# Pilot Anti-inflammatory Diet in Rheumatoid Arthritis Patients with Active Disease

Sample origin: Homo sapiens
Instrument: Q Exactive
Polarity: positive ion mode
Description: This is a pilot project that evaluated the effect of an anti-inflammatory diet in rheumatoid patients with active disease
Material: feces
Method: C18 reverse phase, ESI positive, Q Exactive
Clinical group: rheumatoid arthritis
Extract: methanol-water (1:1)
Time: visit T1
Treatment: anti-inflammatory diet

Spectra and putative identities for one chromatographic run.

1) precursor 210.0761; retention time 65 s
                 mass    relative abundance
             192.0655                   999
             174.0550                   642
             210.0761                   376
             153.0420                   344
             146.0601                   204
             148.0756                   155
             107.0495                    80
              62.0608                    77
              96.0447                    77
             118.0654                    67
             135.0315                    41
Ion C10H12NO4+, likely [M+H]+ of C10H11NO4; structure open.
Structure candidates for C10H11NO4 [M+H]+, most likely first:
CC(=O)CNc1cc(C(=O)O)ccc1O (0.24)
not listed (0.76)
Assigned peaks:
210.0761: C10H12NO4+ precursor
192.0655: C10H10NO3+ (loss of H2O)
174.0550: C10H8NO2+ (loss of 2 H2O)
153.0420: C7H7NO3+•
148.0756: C9H10NO+ (loss of CH2O3)
146.0601: C9H8NO+ (loss of CH2O2 + H2O)
118.0654: C8H8N+ (loss of C2H4O4)
107.0495: C7H7O+
96.0447: C5H6NO+
62.0608: C2H8NO+

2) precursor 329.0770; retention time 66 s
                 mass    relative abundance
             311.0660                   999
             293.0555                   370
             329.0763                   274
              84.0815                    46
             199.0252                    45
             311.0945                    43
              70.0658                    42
Ion C16H13N2O6+, likely [M+H]+ of C16H12N2O6; structure open.
Structure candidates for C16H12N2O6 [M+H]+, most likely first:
Actinocin, Cc1c2oc3c(C)ccc(C(=O)O)c3nc-2c(C(=O)O)c(N)c1=O (0.21)
O=C(O)c1cc(N=CC=Nc2ccc(O)c(C(=O)O)c2)ccc1O (0.11)
O=C(O)c1cccc(N=CC=Nc2cccc(C(=O)O)c2O)c1O (0.07)
O=C(O)c1cc(C=NN=Cc2ccc(O)c(C(=O)O)c2)ccc1O (0.06)
not listed (0.55)
Assigned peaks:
329.0763: C16H13N2O6+ precursor
311.0660: C16H11N2O5+ (loss of H2O)
293.0555: C16H9N2O4+ (loss of 2 H2O)

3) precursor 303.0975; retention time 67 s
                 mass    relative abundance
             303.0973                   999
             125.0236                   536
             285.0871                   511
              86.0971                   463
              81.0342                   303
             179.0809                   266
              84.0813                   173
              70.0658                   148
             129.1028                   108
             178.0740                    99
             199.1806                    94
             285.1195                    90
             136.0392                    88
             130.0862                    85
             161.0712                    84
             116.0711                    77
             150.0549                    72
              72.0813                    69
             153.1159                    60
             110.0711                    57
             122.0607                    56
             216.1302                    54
Best formula C15H14N2O5 as [M+H]+; not identified further.
Assigned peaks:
303.0973: C15H15N2O5+ precursor
285.0871: C15H13N2O4+ (loss of H2O)
179.0809: C9H11N2O2+
178.0740: C9H10N2O2+•
161.0712: C9H9N2O+
150.0549: C8H8NO2+
136.0392: C7H6NO2+
125.0236: C6H5O3+
122.0607: C7H8NO+
116.0711: C5H10NO2+
84.0813: C5H10N+
81.0342: C5H5O+
70.0658: C4H8N+

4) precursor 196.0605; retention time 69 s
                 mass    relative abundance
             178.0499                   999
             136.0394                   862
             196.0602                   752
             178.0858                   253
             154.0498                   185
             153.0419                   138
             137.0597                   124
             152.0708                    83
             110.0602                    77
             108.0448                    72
Ion C9H10NO4+, likely [M+H]+ of C9H9NO4; structure open.
Assigned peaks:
196.0602: C9H10NO4+ precursor
178.0499: C9H8NO3+ (loss of H2O)
154.0498: C7H8NO3+ (loss of C2H2O)
153.0419: C7H7NO3+•
152.0708: C8H10NO2+ (loss of CO2)
137.0597: C8H9O2+ (loss of CHNO2)
136.0394: C7H6NO2+ (loss of C2H4O2)
110.0602: C6H8NO+ (loss of C3H2O3)
108.0448: C6H6NO+ (loss of C3H4O3)

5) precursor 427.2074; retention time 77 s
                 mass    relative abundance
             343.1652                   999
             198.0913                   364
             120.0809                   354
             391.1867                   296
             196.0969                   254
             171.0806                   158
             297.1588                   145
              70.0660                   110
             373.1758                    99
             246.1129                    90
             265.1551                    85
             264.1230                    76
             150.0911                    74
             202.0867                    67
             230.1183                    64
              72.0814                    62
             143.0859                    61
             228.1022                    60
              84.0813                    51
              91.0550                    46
Ion C20H31N2O8+, likely [M+H]+ of C20H30N2O8; structure open.
Structure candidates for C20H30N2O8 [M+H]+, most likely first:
CC(C)C(NC(=O)C(Cc1ccccc1)NCC(=O)C(O)C(O)C(O)CO)C(=O)O (in silico) (0.13)
not listed (0.87)
Assigned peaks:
391.1867: C20H27N2O6+ (loss of 2 H2O)
373.1758: C20H25N2O5+ (loss of 3 H2O)
343.1652: C19H23N2O4+ (loss of CH8O4)
265.1551: C14H21N2O3+
264.1230: C14H18NO4+
246.1129: C14H16NO3+
230.1183: C14H16NO2+
228.1022: C14H14NO2+
202.0867: C12H12NO2+
198.0913: C13H12NO+
196.0969: C10H14NO3+
171.0806: C12H11O+
150.0911: C9H12NO+
143.0859: C11H11+
120.0809: C8H10N+
91.0550: C7H7+
84.0813: C5H10N+
72.0814: C4H10N+
70.0660: C4H8N+

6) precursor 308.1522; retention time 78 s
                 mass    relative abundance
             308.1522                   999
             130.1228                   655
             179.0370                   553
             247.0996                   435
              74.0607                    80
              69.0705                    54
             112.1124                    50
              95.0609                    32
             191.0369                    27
Cletoquine, C16H22ClN3O, [M+H]+, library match (level 2). SMILES c1c(Cl)ccc2c(NC(C)CCCNCCO)ccnc12.
Assigned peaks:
308.1522: C16H23ClN3O+ precursor
247.0996: C14H16ClN2+ (*CCCC(C)Nc1ccnc2cc(Cl)ccc12)
191.0369: C10H8ClN2+
179.0370: C9H8ClN2+ (*Nc1ccnc2cc(Cl)ccc12)
130.1228: C7H16NO+ (*C(C)CCCNCCO)
112.1124: C7H14N+
74.0607: C3H8NO+
69.0705: C5H9+

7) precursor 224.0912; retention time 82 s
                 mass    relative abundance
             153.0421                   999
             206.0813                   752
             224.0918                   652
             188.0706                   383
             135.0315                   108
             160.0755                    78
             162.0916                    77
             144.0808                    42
Composition C11H14NO4+; not identified further.
Assigned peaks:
224.0918: C11H14NO4+ precursor
206.0813: C11H12NO3+ (loss of H2O)
188.0706: C11H10NO2+ (loss of 2 H2O)
162.0916: C10H12NO+ (loss of CH2O3)
160.0755: C10H10NO+ (loss of CH2O2 + H2O)
153.0421: C7H7NO3+•
144.0808: C10H10N+ (loss of CH4O4)
135.0315: C7H5NO2+•

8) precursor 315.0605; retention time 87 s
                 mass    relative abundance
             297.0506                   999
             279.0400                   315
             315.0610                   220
Ion C15H11N2O6+, likely [M+H]+ of C15H10N2O6; structure open.
Assigned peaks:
315.0610: C15H11N2O6+ precursor
297.0506: C15H9N2O5+ (loss of H2O)

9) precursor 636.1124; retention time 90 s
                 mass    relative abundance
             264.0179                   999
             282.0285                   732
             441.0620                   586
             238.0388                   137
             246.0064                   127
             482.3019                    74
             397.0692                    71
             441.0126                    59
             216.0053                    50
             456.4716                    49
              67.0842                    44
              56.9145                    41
No confident match or formula.

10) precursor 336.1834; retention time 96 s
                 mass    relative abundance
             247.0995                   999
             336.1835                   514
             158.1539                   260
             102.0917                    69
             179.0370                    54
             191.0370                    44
[M+H]+, C18H26ClN3O, CCN(CCO)CCCC(C)Nc1ccnc2cc(Cl)ccc12, Hydroxychloroquine [level 2].
Assigned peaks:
336.1835: C18H27ClN3O+ precursor
247.0995: C14H16ClN2+ (*CCCC(C)Nc1ccnc2cc(Cl)ccc12)
191.0370: C10H8ClN2+
179.0370: C9H8ClN2+ (*Nc1ccnc2cc(Cl)ccc12)
158.1539: C9H20NO+ (*C(C)CCCN(CC)CCO)
102.0917: C5H12NO+ (*CN(CC)CCO)

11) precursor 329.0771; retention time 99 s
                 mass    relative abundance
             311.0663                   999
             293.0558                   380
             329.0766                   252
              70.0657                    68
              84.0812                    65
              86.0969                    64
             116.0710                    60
Ion C16H13N2O6+, likely [M+H]+ of C16H12N2O6; structure open.
Structure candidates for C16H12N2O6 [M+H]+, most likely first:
Actinocin, Cc1c2oc3c(C)ccc(C(=O)O)c3nc-2c(C(=O)O)c(N)c1=O (0.21)
O=C(O)c1cc(N=CC=Nc2ccc(O)c(C(=O)O)c2)ccc1O (0.11)
O=C(O)c1cccc(N=CC=Nc2cccc(C(=O)O)c2O)c1O (0.07)
O=C(O)c1cc(C=NN=Cc2ccc(O)c(C(=O)O)c2)ccc1O (0.06)
not listed (0.55)
Assigned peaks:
329.0766: C16H13N2O6+ precursor
311.0663: C16H11N2O5+ (loss of H2O)
293.0558: C16H9N2O4+ (loss of 2 H2O)

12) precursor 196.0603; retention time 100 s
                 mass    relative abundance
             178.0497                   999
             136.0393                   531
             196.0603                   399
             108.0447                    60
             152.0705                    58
Ion C9H10NO4+, likely [M+H]+ of C9H9NO4; structure open.
Assigned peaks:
196.0603: C9H10NO4+ precursor
178.0497: C9H8NO3+ (loss of H2O)
152.0705: C8H10NO2+ (loss of CO2)
136.0393: C7H6NO2+ (loss of C2H4O2)
108.0447: C6H6NO+ (loss of C3H4O3)

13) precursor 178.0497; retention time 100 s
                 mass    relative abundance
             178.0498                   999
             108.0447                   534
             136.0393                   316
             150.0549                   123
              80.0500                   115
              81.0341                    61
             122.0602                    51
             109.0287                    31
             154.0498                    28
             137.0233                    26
Composition C9H8NO3+; not identified further.
Assigned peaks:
178.0498: C9H8NO3+ precursor
150.0549: C8H8NO2+ (loss of CO)
137.0233: C7H5O3+ (loss of C2H3N)
136.0393: C7H6NO2+ (loss of C2H2O)
122.0602: C7H8NO+ (loss of C2O2)
109.0287: C6H5O2+ (loss of C3H3NO)
108.0447: C6H6NO+ (loss of C3H2O2)
81.0341: C5H5O+ (loss of C4H3NO2)
80.0500: C5H6N+ (loss of C4H2O3)

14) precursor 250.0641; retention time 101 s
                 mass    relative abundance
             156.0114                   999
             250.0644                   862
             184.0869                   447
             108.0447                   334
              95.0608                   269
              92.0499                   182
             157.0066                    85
Putatively Sulfapyridine (C11H11N3O2S, [M+H]+): Nc1ccc(S(=O)(=O)Nc2ccccn2)cc1.
Assigned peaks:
250.0644: C11H12N3O2S+ precursor
184.0869: C11H10N3+ (loss of H2O2S)
157.0066: C5H5N2O2S+ (*S(=O)(=O)Nc1ccccn1)
156.0114: C6H6NO2S+ (*S(=O)(=O)c1ccc(N)cc1)
108.0447: C6H6NO+
95.0608: C5H7N2+ (*Nc1ccccn1)
92.0499: C6H6N+ (*c1ccc(N)cc1)

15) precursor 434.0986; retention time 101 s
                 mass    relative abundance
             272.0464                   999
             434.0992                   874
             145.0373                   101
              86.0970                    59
Ion C17H21N3NaO7S+, likely [M+Na]+ of C17H21N3O7S; structure open. Another ion of the same compound would help confirm this.
Assigned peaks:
434.0992: C17H21N3NaO7S+ precursor
272.0464: C11H11N3NaO2S+
145.0373: C6H6N2NaO+
86.0970: C5H12N+

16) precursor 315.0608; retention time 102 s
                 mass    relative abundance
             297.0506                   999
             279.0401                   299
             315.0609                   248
Ion C15H11N2O6+, likely [M+H]+ of C15H10N2O6; structure open.
Assigned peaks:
315.0609: C15H11N2O6+ precursor
297.0506: C15H9N2O5+ (loss of H2O)

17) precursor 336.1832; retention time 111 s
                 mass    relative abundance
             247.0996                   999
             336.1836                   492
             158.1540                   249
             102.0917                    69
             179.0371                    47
C18H26ClN3O, seen as [M+H]+. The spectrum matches Hydroxychloroquine, CCN(CCO)CCCC(C)Nc1ccnc2cc(Cl)ccc12 (MSI level 2).
Assigned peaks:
336.1836: C18H27ClN3O+ precursor
247.0996: C14H16ClN2+ (*CCCC(C)Nc1ccnc2cc(Cl)ccc12)
179.0371: C9H8ClN2+ (*Nc1ccnc2cc(Cl)ccc12)
158.1540: C9H20NO+ (*C(C)CCCN(CC)CCO)
102.0917: C5H12NO+ (*CN(CC)CCO)

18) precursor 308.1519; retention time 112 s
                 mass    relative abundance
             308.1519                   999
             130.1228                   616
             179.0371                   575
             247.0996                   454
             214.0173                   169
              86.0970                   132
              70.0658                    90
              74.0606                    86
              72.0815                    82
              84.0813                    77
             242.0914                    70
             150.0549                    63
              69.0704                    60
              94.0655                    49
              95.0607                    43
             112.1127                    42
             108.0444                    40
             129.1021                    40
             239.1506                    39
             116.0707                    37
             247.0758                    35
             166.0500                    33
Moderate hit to Cletoquine, CC(CCCNCCO)Nc1ccnc2cc(Cl)ccc12; C16H22ClN3O as [M+H]+. The formula is firmer than the structure.
Assigned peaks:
308.1519: C16H23ClN3O+ precursor
247.0996: C14H16ClN2+ (loss of C2H7NO)
179.0371: C9H8ClN2+
130.1228: C7H16NO+
112.1127: C7H14N+
84.0813: C5H10N+
74.0606: C3H8NO+
69.0704: C5H9+

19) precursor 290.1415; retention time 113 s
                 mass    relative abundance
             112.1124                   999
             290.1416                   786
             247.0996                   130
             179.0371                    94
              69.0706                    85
Composition C16H21ClN3+; not identified further.
Assigned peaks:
290.1416: C16H21ClN3+ precursor
247.0996: C14H16ClN2+ (loss of C2H5N)
179.0371: C9H8ClN2+
112.1124: C7H14N+
69.0706: C5H9+

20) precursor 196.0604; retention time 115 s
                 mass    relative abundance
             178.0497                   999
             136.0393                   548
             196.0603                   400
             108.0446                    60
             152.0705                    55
Ion C9H10NO4+, likely [M+H]+ of C9H9NO4; structure open.
Assigned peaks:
196.0603: C9H10NO4+ precursor
178.0497: C9H8NO3+ (loss of H2O)
152.0705: C8H10NO2+ (loss of CO2)
136.0393: C7H6NO2+ (loss of C2H4O2)
108.0446: C6H6NO+ (loss of C3H4O3)

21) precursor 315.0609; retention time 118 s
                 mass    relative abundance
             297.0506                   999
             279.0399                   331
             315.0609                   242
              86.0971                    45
Ion C15H11N2O6+, likely [M+H]+ of C15H10N2O6; structure open.
Assigned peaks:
315.0609: C15H11N2O6+ precursor
297.0506: C15H9N2O5+ (loss of H2O)

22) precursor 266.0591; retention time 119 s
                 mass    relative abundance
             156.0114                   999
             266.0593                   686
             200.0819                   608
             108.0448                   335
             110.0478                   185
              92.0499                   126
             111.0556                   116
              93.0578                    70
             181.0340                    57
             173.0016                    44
Ion C11H12N3O3S+, likely [M+H]+ of C11H11N3O3S; structure open. Class: Benzene and substituted derivatives.
Structure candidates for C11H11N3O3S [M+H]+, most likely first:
5-Hydroxysulfapyridine, Nc1ccc(S(=O)(=O)Nc2ccc(O)cn2)cc1 (0.36)
Nc1ccc(S(=O)(=O)Nc2ncccc2O)cc1 (in silico) (0.05)
not listed (0.59)
Assigned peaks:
266.0593: C11H12N3O3S+ precursor
200.0819: C11H10N3O+ (loss of H2O2S)
173.0016: C5H5N2O3S+ (loss of C6H7N)
156.0114: C6H6NO2S+
111.0556: C5H7N2O+
110.0478: C5H6N2O+•
108.0448: C6H6NO+
92.0499: C6H6N+

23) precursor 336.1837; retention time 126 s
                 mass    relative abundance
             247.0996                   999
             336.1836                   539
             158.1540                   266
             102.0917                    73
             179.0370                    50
C18H26ClN3O, seen as [M+H]+. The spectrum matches Hydroxychloroquine, CCN(CCO)CCCC(C)Nc1ccnc2cc(Cl)ccc12 (MSI level 2).
Assigned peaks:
336.1836: C18H27ClN3O+ precursor
247.0996: C14H16ClN2+ (*CCCC(C)Nc1ccnc2cc(Cl)ccc12)
179.0370: C9H8ClN2+ (*Nc1ccnc2cc(Cl)ccc12)
158.1540: C9H20NO+ (*C(C)CCCN(CC)CCO)
102.0917: C5H12NO+ (*CN(CC)CCO)

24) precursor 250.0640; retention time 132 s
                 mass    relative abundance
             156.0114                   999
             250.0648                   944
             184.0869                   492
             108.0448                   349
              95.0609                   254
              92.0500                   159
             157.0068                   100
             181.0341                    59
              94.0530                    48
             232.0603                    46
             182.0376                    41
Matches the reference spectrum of Sulfapyridine. Formula C11H11N3O2S, ion [M+H]+, structure Nc1ccc(S(=O)(=O)Nc2ccccn2)cc1.
Assigned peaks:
250.0648: C11H12N3O2S+ precursor
184.0869: C11H10N3+ (loss of H2O2S)
157.0068: C5H5N2O2S+ (*S(=O)(=O)Nc1ccccn1)
156.0114: C6H6NO2S+ (*S(=O)(=O)c1ccc(N)cc1)
108.0448: C6H6NO+
95.0609: C5H7N2+ (*Nc1ccccn1)
92.0500: C6H6N+ (*c1ccc(N)cc1)

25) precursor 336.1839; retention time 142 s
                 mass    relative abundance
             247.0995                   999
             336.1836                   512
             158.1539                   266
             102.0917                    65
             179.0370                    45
Hydroxychloroquine, C18H26ClN3O, [M+H]+, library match (level 2). SMILES CCN(CCO)CCCC(C)Nc1ccnc2cc(Cl)ccc12.
Assigned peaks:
336.1836: C18H27ClN3O+ precursor
247.0995: C14H16ClN2+ (*CCCC(C)Nc1ccnc2cc(Cl)ccc12)
179.0370: C9H8ClN2+ (*Nc1ccnc2cc(Cl)ccc12)
158.1539: C9H20NO+ (*C(C)CCCN(CC)CCO)
102.0917: C5H12NO+ (*CN(CC)CCO)
